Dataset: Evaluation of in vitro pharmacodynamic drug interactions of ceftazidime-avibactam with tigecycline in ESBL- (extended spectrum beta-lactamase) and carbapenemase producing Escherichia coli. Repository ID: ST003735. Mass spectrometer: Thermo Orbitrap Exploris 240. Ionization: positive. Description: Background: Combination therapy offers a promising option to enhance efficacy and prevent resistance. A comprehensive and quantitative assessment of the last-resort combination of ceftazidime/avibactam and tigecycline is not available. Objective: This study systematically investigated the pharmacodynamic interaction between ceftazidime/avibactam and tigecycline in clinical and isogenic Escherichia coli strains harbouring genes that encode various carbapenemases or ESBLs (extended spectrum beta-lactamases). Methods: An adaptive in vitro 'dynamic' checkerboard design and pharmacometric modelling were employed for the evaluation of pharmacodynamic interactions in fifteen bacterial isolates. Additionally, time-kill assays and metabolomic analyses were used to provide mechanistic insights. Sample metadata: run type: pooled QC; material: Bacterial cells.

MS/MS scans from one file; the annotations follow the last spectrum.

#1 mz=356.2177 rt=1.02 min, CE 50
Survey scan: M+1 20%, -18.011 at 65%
70.065	57	C4H8N+
73.047	13
84.044	24	C4H6NO+
84.081	23	C5H10N+
86.096	100	C5H12N+
117.058	7
132.102	15	C6H14NO2+
138.128	11	C9H16N+
154.160	12
181.133	11	C10H17N2O+ (loss of C7H13NO4)
197.129	23	C10H17N2O2+ (loss of C7H13NO3)
283.841	8
297.217	10	C16H29N2O3+ (loss of CHNO2)
#2 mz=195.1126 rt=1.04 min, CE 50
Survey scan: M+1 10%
70.065	100	C4H8N+ (loss of C6H7NO2)
82.065	1
98.060	57	C5H8NO+ (loss of C5H7NO)
149.107	1
195.113	54	C10H15N2O2+ (precursor)
#3 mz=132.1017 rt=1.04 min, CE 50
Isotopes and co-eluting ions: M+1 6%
41.039	4	C3H5+ (loss of C3H9NO2)
43.054	3	C3H7+ (loss of C3H7NO2)
44.049	13	C2H6N+ (loss of C4H8O2)
56.049	5
57.033	20
58.029	7
58.065	3
68.050	4
69.070	5	C5H9+ (loss of CH5NO2)
84.044	2
86.060	5
86.096	100	C5H12N+ (loss of CH2O2)
114.055	1
132.102	2	C6H14NO2+ (precursor)

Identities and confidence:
1 (356.2177): Likely formula C17H29N3O5 ([M+H]+, ion C17H30N3O5+).
2 (195.1126): Composition C10H15N2O2+; not identified further. Estimated probability 1.00.
3 (132.1017): Tentative: Leucine (C6H13NO2, [M+H]+), CC(C)CC(N)C(=O)O, or a close isomer. Ambiguous: Norleucine (CCCCC(N)C(=O)O) fits too. Possibly an in-source product of 1.
